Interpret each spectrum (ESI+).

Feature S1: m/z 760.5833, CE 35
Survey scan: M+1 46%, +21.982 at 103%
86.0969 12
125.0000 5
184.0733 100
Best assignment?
PC 34:1, C42H82NO8P, [M+H]+; phosphatidylcholine by its class-specific fragments. Sum composition; the individual chains are not resolved. It comes off at 128 s.
Peaks:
86.0969 C5H12N+
125.0000 C2H6O4P+
184.0733 C5H15NO4P+

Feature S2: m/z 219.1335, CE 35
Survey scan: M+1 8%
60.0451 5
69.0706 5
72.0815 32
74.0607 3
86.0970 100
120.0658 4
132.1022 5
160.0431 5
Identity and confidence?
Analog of gamma-Glutamyl-2-aminobutyric acid (CCC(NC(=O)CCC(N)C(=O)O)C(=O)O); mass difference -13.9793, +H2 -O. That gives C9H18N2O4 ([M+H]+). Suggests a carbonyl reduced to CH2. The scaffold is a hypothesis. It comes off at 189 s.
Peaks:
60.0451 C2H6NO+ loss of C7H13NO3
69.0706 C5H9+ loss of C4H10N2O4
72.0815 C4H10N+ loss of C5H9NO4
74.0607 C3H8NO+ loss of C6H11NO3
86.0970 C5H12N+ loss of C4H7NO4
120.0658 C4H10NO3+ loss of C5H9NO

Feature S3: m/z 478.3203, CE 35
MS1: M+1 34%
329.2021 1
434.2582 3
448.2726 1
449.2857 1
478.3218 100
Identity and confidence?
Likely formula C33H39N3 ([M+H]+, ion C33H40N3+). Class: Benzene and substituted derivatives. (p = 0.92). It comes off at 183 s.
Peaks:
329.2021 C23H25N2+ loss of C10H15N
434.2582 C30H32N3+ loss of C3H8
448.2726 C31H34N3+ loss of C2H6
478.3218 C33H40N3+ precursor
Ranked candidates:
CCN=C1C=CC(=C(c2ccc(N(CC)CC)cc2)c2ccc(N(CC)CC)cc2)c2ccccc21 as [M+H]+, p=0.46
cascade blue, CCNc1cc(C(=C2C=CC(=[N+](CC)CC)C=C2)c2ccc(N(CC)CC)cc2)cc2ccccc12 as [M]+, p=0.15
CCN(CC)c1ccc(C(c2ccc(N(CC)CC)cc2)c2ccc(N3CC3)c3ccccc23)cc1 as [M+H]+, p=0.05
none of these, p=0.34

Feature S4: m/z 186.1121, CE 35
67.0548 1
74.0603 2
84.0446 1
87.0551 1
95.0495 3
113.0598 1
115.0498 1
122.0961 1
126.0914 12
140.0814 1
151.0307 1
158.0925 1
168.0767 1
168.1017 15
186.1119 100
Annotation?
Likely formula C9H15NO3 ([M+H]+, ion C9H16NO3+). (p = 0.86). It comes off at 283 s.
Peaks:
67.0548 C5H7+ loss of C4H9NO3
74.0603 C3H8NO+ loss of C6H8O2
84.0446 C4H6NO+ loss of C5H10O2
95.0495 C6H7O+ loss of C3H9NO2
113.0598 C6H9O2+ loss of C3H7NO
122.0961 C8H12N+ loss of CH2O2 + H2O
126.0914 C7H12NO+ loss of C2H4O2
168.1017 C9H14NO2+ loss of H2O
186.1119 C9H16NO3+ precursor
Ranked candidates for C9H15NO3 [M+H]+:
Ecgonine, CN1C2CCC1C(C(=O)O)C(O)C2, p=0.38
2-[(1R,5S)-3-oxa-9-azabicyclo[3.3.1]nonan-7-yl]acetic acid, O=C(O)CC1CC2COCC(C1)N2, p=0.06
none of these, p=0.56

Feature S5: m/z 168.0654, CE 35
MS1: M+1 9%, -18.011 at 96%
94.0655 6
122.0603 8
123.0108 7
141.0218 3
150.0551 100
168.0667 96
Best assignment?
Likely formula C8H9NO3 ([M+H]+, ion C8H10NO3+). Class: Pyridines and derivatives. (p = 0.99). It comes off at 190 s.
Peaks:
94.0655 C6H8N+ loss of C2H2O3
122.0603 C7H8NO+ loss of CH2O2
150.0551 C8H8NO2+ loss of H2O
168.0667 C8H10NO3+ precursor
Ranked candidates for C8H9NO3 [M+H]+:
Pyridoxal, Cc1ncc(CO)c(C=O)c1O, p=0.15
none of these, p=0.85

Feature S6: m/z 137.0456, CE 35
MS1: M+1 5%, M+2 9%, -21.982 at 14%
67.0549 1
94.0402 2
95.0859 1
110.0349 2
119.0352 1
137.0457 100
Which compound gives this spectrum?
Likely formula C5H4N4O ([M+H]+, ion C5H5N4O+). (p = 0.91). It comes off at 240 s.
Peaks:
94.0402 C4H4N3+ loss of HNCO
110.0349 C4H4N3O+ loss of HCN
119.0352 C5H3N4+ loss of H2O
137.0457 C5H5N4O+ precursor
Ranked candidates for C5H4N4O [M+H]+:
Hypoxanthine, Oc1ncnc2nc[nH]c12, p=0.34
Allopurinol, Oc1ncnc2n[nH]cc12, p=0.18
7-hydroxypurine, On1cnc2ncncc21, p=0.10
none of these, p=0.38

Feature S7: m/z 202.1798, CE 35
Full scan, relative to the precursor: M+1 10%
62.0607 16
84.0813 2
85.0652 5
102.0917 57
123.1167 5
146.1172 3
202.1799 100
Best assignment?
Level 2: 4-Hydroxy-1-(2-hydroxyethyl)-2,2,6,6-tetramethylpiperidine | C11H23NO2 | [M+H]+ | CC1(C)CC(O)CC(C)(C)N1CCO Regioisomers cannot be ruled out by MS2. It comes off at 173 s.
Peaks:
62.0607 C2H8NO+ loss of C9H16O
84.0813 C5H10N+ tetrahydropyridinium (piperidine type)
85.0652 C5H9O+ loss of C6H15NO
102.0917 C5H12NO+ loss of C6H12O
123.1167 C9H15+ loss of C2H9NO2
146.1172 C7H16NO2+ loss of C4H8
202.1799 C11H24NO2+ precursor

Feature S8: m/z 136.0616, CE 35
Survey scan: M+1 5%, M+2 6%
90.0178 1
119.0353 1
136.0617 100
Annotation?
The ion is C5H6N5+. (p = 0.99). It comes off at 225 s.
Peaks:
119.0353 C5H3N4+ loss of NH3
136.0617 C5H6N5+ precursor

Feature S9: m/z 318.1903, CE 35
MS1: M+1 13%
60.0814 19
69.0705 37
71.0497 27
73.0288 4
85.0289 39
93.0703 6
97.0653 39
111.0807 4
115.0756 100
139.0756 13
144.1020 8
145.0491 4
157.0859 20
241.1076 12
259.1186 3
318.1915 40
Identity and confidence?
The ion is C15H28NO6+. (p = 0.99). It comes off at 237 s.
Peaks:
60.0814 C3H10N+
69.0705 C5H9+
71.0497 C4H7O+
73.0288 C3H5O2+
85.0289 C4H5O2+
93.0703 C7H9+
97.0653 C6H9O+
115.0756 C6H11O2+
139.0756 C8H11O2+ loss of C7H17NO4
144.1020 C7H14NO2+ loss of C8H14O4
157.0859 C8H13O3+ loss of C7H15NO3
241.1076 C12H17O5+ loss of C3H11NO
318.1915 C15H28NO6+ precursor

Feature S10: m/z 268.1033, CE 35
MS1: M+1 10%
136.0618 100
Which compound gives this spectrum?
The ion is C10H14N5O4+. (p = 0.99). It comes off at 196 s.
Peaks:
136.0618 C5H6N5+ loss of C5H8O4
Ranked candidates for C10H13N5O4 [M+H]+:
2-(hydroxymethyl)-5-(2-imino-1H-purin-9-yl)oxolane-3,4-diol, N=c1nc2c(c[nH]1)ncn2C1OC(CO)C(O)C1O, p=0.07
Adenosine, Nc1ncnc2c1ncn2C1OC(CO)C(O)C1O, p=0.06
none of these, p=0.87

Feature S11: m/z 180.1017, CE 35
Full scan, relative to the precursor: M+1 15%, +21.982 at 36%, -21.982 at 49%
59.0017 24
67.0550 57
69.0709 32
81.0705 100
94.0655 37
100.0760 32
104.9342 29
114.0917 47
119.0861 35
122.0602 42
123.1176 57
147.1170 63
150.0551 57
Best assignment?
The ion is C10H14NO2+. (p = 0.93). It comes off at 121 s.
Peaks:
67.0550 C5H7+ loss of C5H7NO2
69.0709 C5H9+ loss of C5H5NO2
81.0705 C6H9+ loss of C4H5NO2
94.0655 C6H8N+ loss of C4H6O2
100.0760 C5H10NO+ loss of C5H4O
114.0917 C6H12NO+ loss of C4H2O
119.0861 C9H11+ loss of CH3NO2
122.0602 C7H8NO+ loss of C3H6O
150.0551 C8H8NO2+ loss of C2H6

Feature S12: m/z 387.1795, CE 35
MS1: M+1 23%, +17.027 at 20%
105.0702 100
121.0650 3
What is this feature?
The ion is C22H27O6+. (p = 0.99). It comes off at 112 s.
Peaks:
105.0702 C8H9+

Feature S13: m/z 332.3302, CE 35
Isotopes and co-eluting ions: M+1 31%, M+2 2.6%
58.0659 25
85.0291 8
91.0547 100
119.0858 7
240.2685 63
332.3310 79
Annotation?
[M]+ of C23H42N: Benzyl-dimethyl-tetradecylammonium, CCCCCCCCCCCCCC[N+](C)(C)Cc1ccccc1, or an isomer much like it. Class: Benzene and substituted derivatives. (p = 0.95). It comes off at 160 s.
Peaks:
58.0659 C3H8N+
91.0547 C7H7+
119.0858 C9H11+
240.2685 C16H34N+ loss of C7H8
332.3310 C23H42N+ precursor
Ranked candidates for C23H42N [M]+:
Benzyl-dimethyl-tetradecylammonium, CCCCCCCCCCCCCC[N+](C)(C)Cc1ccccc1, p=0.95
none of these, p=0.05

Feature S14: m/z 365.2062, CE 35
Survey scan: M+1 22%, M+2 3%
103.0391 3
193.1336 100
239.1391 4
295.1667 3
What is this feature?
Ion C19H29N2O5+; neutral C19H28N2O5, RDBE 7; structure open. It comes off at 21 s.
Peaks:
193.1336 C11H17N2O+ loss of C8H12O4

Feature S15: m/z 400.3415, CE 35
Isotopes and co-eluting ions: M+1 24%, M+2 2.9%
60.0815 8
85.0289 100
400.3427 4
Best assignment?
The ion is C23H46NO4+. Class: Fatty Acyls. (p = 1.00). It comes off at 118 s.
Peaks:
60.0815 C3H10N+
85.0289 C4H5O2+
400.3427 C23H46NO4+ precursor

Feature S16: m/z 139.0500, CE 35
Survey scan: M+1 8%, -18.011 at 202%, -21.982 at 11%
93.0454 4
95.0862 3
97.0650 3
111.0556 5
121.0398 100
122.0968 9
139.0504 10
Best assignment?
Likely formula C6H6N2O2 ([M+H]+, ion C6H7N2O2+). (p = 0.96). It comes off at 183 s.
Peaks:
93.0454 C5H5N2+ loss of CH2O2
111.0556 C5H7N2O+ loss of CO
121.0398 C6H5N2O+ loss of H2O
139.0504 C6H7N2O2+ precursor
Ranked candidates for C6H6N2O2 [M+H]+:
Urocanic acid, O=C(O)C=Cc1cnc[nH]1, p=0.49
2-aminonicotinic acid, Nc1ncccc1C(=O)O, p=0.08
none of these, p=0.43

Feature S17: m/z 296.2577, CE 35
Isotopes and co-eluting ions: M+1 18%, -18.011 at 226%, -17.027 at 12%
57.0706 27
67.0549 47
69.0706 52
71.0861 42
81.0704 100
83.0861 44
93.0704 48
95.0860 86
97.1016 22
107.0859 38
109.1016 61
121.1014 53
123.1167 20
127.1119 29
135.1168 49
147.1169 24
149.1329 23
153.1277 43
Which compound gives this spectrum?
The ion is C18H34NO2+. (p = 1.00). It comes off at 112 s.
Peaks:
57.0706 C4H9+
67.0549 C5H7+
69.0706 C5H9+
71.0861 C5H11+
81.0704 C6H9+
83.0861 C6H11+
93.0704 C7H9+
95.0860 C7H11+
97.1016 C7H13+ loss of C11H21NO2
107.0859 C8H11+ loss of C10H23NO2
109.1016 C8H13+ loss of C10H21NO2
121.1014 C9H13+ loss of C9H21NO2
123.1167 C9H15+ loss of C9H19NO2
127.1119 C8H15O+ loss of C10H19NO
135.1168 C10H15+ loss of C8H19NO2
147.1169 C11H15+ loss of C7H19NO2
149.1329 C11H17+ loss of C7H17NO2
153.1277 C10H17O+ loss of C8H17NO

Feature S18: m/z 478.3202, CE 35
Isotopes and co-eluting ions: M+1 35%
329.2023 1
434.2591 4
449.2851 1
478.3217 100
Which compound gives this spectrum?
Likely formula C33H39N3 ([M+H]+, ion C33H40N3+). Class: Benzene and substituted derivatives. (p = 0.92). It comes off at 160 s.
Peaks:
329.2023 C23H25N2+ loss of C10H15N
434.2591 C30H32N3+ loss of C3H8
478.3217 C33H40N3+ precursor
Ranked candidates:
CCN=C1C=CC(=C(c2ccc(N(CC)CC)cc2)c2ccc(N(CC)CC)cc2)c2ccccc21 as [M+H]+, p=0.46
cascade blue, CCNc1cc(C(=C2C=CC(=[N+](CC)CC)C=C2)c2ccc(N(CC)CC)cc2)cc2ccccc12 as [M]+, p=0.15
CCN(CC)c1ccc(C(c2ccc(N(CC)CC)cc2)c2ccc(N3CC3)c3ccccc23)cc1 as [M+H]+, p=0.05
none of these, p=0.34

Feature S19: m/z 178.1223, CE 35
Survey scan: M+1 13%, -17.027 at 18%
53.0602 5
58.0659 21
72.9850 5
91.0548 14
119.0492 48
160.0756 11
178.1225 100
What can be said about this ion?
The ion is C11H16NO+. (p = 1.00). It comes off at 15 s.
Peaks:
58.0659 C3H8N+ loss of C8H8O
91.0548 C7H7+ loss of C4H9NO
119.0492 C8H7O+ loss of C3H9N
178.1225 C11H16NO+ precursor
Ranked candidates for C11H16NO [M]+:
(3-formylphenyl)methyl-trimethylazanium, C[N+](C)(C)Cc1cccc(C=O)c1, p=0.34
(2-formylphenyl)methyl-trimethylazanium, C[N+](C)(C)Cc1ccccc1C=O, p=0.27
trimethyl(phenacyl)azanium, C[N+](C)(C)CC(=O)c1ccccc1, p=0.16
(4-formylphenyl)methyl-trimethylazanium, C[N+](C)(C)Cc1ccc(C=O)cc1, p=0.04
none of these, p=0.19

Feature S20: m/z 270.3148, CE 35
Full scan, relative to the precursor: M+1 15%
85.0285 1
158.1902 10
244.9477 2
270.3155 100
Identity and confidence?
The ion is C18H40N+. Class: Organonitrogen compounds. (p = 0.99). It comes off at 167 s.
Peaks:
158.1902 C10H24N+ loss of C8H16
270.3155 C18H40N+ precursor

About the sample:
Organism or sample type: Mus musculus
Instrument: Thermo Q Exactive Orbitrap
Sample metadata: method: HILIC, polarity switching, 13C-glucose tracing; material: placenta; genotype: wild type; chromatography: HILIC; SeQuant ZIC-HILIC (150 x 2.1mm,5um)
Study: Atlas of fetal metabolism during mid-to-late gestation and diabetic pregnancy. Dynamic Labelling experiment.
